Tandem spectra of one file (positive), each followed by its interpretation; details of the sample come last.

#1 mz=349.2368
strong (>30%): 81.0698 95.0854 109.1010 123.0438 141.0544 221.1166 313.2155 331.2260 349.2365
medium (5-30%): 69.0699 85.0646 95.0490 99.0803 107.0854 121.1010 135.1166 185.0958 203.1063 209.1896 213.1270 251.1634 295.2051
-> The ion is C21H33O4+. Class: Prenol lipids. Elutes at 331 s.
Peak assignments: m/z 69.0699 C5H9+; m/z 81.0698 C6H9+; m/z 85.0646 C5H9O+; m/z 95.0490 C6H7O+; m/z 95.0854 C7H11+; m/z 99.0803 C6H11O+; m/z 107.0854 C8H11+; m/z 109.1010 C8H13+; m/z 121.1010 C9H13+; m/z 123.0438 C7H7O2+; m/z 135.1166 C10H15+; m/z 141.0544 C7H9O3+; m/z 185.0958 C13H13O+; m/z 203.1063 C13H15O2+; m/z 209.1896 C14H25O+; m/z 221.1166 C13H17O3+; m/z 251.1634 C15H23O3+ loss of C6H10O; m/z 295.2051 C21H27O+ loss of 3 H2O; m/z 313.2155 C21H29O2+ loss of 2 H2O; m/z 331.2260 C21H31O3+ loss of H2O; m/z 349.2365 C21H33O4+ precursor

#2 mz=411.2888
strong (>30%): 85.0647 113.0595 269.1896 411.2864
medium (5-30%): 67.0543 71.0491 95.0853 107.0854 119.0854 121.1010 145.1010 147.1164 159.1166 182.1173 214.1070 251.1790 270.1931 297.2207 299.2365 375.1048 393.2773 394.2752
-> The ion is C27H39O3+. Class: Steroids and steroid derivatives. Elutes at 330 s.
Peak assignments: m/z 67.0543 C5H7+; m/z 71.0491 C4H7O+; m/z 85.0647 C5H9O+; m/z 95.0853 C7H11+; m/z 107.0854 C8H11+; m/z 113.0595 C6H9O2+; m/z 119.0854 C9H11+; m/z 121.1010 C9H13+; m/z 145.1010 C11H13+; m/z 147.1164 C11H15+; m/z 159.1166 C12H15+; m/z 251.1790 C19H23+; m/z 269.1896 C19H25O+; m/z 297.2207 C21H29O+; m/z 299.2365 C21H31O+; m/z 393.2773 C27H37O2+ loss of H2O; m/z 411.2864 C27H39O3+ precursor

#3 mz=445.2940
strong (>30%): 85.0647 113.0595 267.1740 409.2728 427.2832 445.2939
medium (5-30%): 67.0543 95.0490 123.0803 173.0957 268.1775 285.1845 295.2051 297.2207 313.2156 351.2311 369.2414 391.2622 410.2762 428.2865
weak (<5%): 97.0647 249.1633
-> The ion is C27H41O5+. Elutes at 340 s.
Peak assignments: m/z 67.0543 C5H7+; m/z 85.0647 C5H9O+; m/z 95.0490 C6H7O+; m/z 97.0647 C6H9O+; m/z 113.0595 C6H9O2+; m/z 123.0803 C8H11O+; m/z 173.0957 C12H13O+; m/z 267.1740 C19H23O+; m/z 285.1845 C19H25O2+; m/z 295.2051 C21H27O+; m/z 297.2207 C21H29O+; m/z 313.2156 C21H29O2+; m/z 351.2311 C24H31O2+ loss of C3H10O3; m/z 369.2414 C24H33O3+ loss of C3H8O2; m/z 391.2622 C27H35O2+ loss of 3 H2O; m/z 409.2728 C27H37O3+ loss of 2 H2O; m/z 427.2832 C27H39O4+ loss of H2O; m/z 445.2939 C27H41O5+ precursor

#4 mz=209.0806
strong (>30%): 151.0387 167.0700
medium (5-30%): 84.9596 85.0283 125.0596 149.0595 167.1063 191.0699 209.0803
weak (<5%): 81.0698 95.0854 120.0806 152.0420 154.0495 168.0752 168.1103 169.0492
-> The ion is C11H13O4+. Elutes at 334 s.
Peak assignments: m/z 85.0283 C4H5O2+; m/z 125.0596 C7H9O2+ loss of C4H4O2; m/z 149.0595 C9H9O2+ loss of C2H4O2; m/z 151.0387 C8H7O3+ loss of C3H6O; m/z 167.0700 C9H11O3+ loss of C2H2O; m/z 191.0699 C11H11O3+ loss of H2O; m/z 209.0803 C11H13O4+ precursor

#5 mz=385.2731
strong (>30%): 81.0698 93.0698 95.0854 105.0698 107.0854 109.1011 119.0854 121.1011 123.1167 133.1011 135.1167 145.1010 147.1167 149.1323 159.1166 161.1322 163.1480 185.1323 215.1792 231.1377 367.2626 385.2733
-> The ion is C25H37O3+. Elutes at 341 s.
Peak assignments: m/z 81.0698 C6H9+; m/z 93.0698 C7H9+; m/z 95.0854 C7H11+; m/z 105.0698 C8H9+; m/z 107.0854 C8H11+; m/z 109.1011 C8H13+; m/z 119.0854 C9H11+; m/z 121.1011 C9H13+; m/z 123.1167 C9H15+; m/z 133.1011 C10H13+; m/z 135.1167 C10H15+; m/z 145.1010 C11H13+; m/z 147.1167 C11H15+; m/z 149.1323 C11H17+; m/z 159.1166 C12H15+; m/z 161.1322 C12H17+; m/z 163.1480 C12H19+; m/z 185.1323 C14H17+; m/z 215.1792 C16H23+; m/z 231.1377 C15H19O2+; m/z 367.2626 C25H35O2+ loss of H2O; m/z 385.2733 C25H37O3+ precursor

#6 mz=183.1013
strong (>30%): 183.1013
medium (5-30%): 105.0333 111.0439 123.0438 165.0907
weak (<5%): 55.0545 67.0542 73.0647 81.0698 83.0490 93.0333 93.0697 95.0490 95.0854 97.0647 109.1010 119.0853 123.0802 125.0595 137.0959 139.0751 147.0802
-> The ion is C10H15O3+. Elutes at 334 s.
Peak assignments: m/z 55.0545 C4H7+; m/z 67.0542 C5H7+; m/z 73.0647 C4H9O+; m/z 81.0698 C6H9+; m/z 83.0490 C5H7O+; m/z 93.0333 C6H5O+ loss of C4H10O2; m/z 93.0697 C7H9+ loss of C3H6O3; m/z 95.0490 C6H7O+ loss of C4H8O2; m/z 95.0854 C7H11+ loss of C3H4O3; m/z 97.0647 C6H9O+ loss of C4H6O2; m/z 105.0333 C7H5O+ loss of C3H10O2; m/z 109.1010 C8H13+ loss of C2H2O3; m/z 111.0439 C6H7O2+ loss of C4H8O; m/z 119.0853 C9H11+ loss of CH2O2 + H2O; m/z 123.0438 C7H7O2+ loss of C3H8O; m/z 123.0802 C8H11O+ loss of C2H4O2; m/z 125.0595 C7H9O2+ loss of C3H6O; m/z 137.0959 C9H13O+ loss of CH2O2; m/z 139.0751 C8H11O2+ loss of C2H4O; m/z 147.0802 C10H11O+ loss of 2 H2O; m/z 165.0907 C10H13O2+ loss of H2O; m/z 183.1013 C10H15O3+ precursor

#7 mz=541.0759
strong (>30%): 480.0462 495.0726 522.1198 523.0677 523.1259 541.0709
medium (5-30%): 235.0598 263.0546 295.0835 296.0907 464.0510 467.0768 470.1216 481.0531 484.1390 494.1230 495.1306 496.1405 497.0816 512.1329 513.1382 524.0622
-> No annotation. Elutes at 335 s.

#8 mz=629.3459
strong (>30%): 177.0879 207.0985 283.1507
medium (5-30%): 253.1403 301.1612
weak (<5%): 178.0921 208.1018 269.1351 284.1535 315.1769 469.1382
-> Not annotated. Elutes at 330 s.

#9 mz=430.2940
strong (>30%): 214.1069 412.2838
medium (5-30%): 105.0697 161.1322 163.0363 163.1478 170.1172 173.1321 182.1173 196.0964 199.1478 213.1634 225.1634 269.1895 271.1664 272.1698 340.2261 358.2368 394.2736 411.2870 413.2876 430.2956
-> Level 3: C26H39NO4 | [M+H]+ | C1(C)CC(C)C2C(C=CC(C3(C)OC3C)C2C(=O)c2c(O)c(C(C)CC)n(C)c2O)C1 or isomer. Elutes at 336 s.
Peak assignments: m/z 105.0697 C8H9+; m/z 161.1322 C12H17+; m/z 163.1478 C12H19+; m/z 170.1172 C9H16NO2+; m/z 182.1173 C10H16NO2+; m/z 196.0964 C10H14NO3+; m/z 213.1634 C16H21+; m/z 214.1069 C10H16NO4+; m/z 225.1634 C17H21+; m/z 340.2261 C22H30NO2+ loss of C4H10O2; m/z 358.2368 C22H32NO3+ loss of C4H8O; m/z 394.2736 C26H36NO2+ loss of 2 H2O; m/z 412.2838 C26H38NO3+ loss of H2O; m/z 430.2956 C26H40NO4+ precursor

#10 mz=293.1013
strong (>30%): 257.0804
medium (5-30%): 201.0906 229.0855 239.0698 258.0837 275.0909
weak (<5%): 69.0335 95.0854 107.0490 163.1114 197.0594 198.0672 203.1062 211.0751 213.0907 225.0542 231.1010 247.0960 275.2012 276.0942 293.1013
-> C15H16O6, seen as [M+H]+. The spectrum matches Altenuene, COc1cc(O)c2c(c1)C1=CC(O)C(O)CC1(C)OC2=O (MSI level 2). (Organoheterocyclic compounds > Benzopyrans). Elutes at 331 s.
Peak assignments: m/z 197.0594 C13H9O2+ loss of C2H8O4; m/z 201.0906 C13H13O2+ loss of C2H4O4; m/z 203.1062 C13H15O2+ loss of C2H2O4; m/z 211.0751 C14H11O2+ loss of CH6O4; m/z 213.0907 C14H13O2+ loss of CH4O4; m/z 225.0542 C14H9O3+ loss of CH8O3; m/z 229.0855 C14H13O3+ loss of CH2O2 + H2O; m/z 231.1010 C14H15O3+ loss of CH2O3; m/z 239.0698 C15H11O3+ loss of 3 H2O; m/z 247.0960 C14H15O4+ loss of CH2O2; m/z 257.0804 C15H13O4+ loss of 2 H2O; m/z 275.0909 C15H15O5+ loss of H2O; m/z 293.1013 C15H17O6+ precursor

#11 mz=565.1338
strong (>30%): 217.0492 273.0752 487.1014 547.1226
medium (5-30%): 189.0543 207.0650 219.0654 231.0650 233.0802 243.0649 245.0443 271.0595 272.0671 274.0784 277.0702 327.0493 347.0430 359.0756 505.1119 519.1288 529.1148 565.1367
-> Likely formula C29H24O12 ([M+H]+, ion C29H25O12+). Elutes at 331 s.
Peak assignments: m/z 189.0543 C11H9O3+; m/z 207.0650 C11H11O4+; m/z 217.0492 C12H9O4+; m/z 219.0654 C12H11O4+; m/z 231.0650 C13H11O4+; m/z 233.0802 C13H13O4+; m/z 243.0649 C14H11O4+; m/z 245.0443 C13H9O5+; m/z 271.0595 C15H11O5+; m/z 272.0671 C15H12O5+•; m/z 273.0752 C15H13O5+; m/z 277.0702 C14H13O6+; m/z 327.0493 C17H11O7+; m/z 359.0756 C18H15O8+; m/z 487.1014 C27H19O9+ loss of C2H6O3; m/z 505.1119 C27H21O10+ loss of C2H4O2; m/z 519.1288 C28H23O10+ loss of CH2O2; m/z 547.1226 C29H23O11+ loss of H2O; m/z 565.1367 C29H25O12+ precursor

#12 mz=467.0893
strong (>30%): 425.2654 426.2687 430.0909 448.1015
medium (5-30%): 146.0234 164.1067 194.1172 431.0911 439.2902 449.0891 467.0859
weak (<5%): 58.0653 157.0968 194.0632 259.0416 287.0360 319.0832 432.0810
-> No confident match or formula. Elutes at 332 s.

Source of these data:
Organism: Alternaria
MS platform: Q Exactive
Sample: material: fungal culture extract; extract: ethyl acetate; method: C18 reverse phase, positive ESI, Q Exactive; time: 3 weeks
Data set: Chemical and Genetic Fungal Diversity
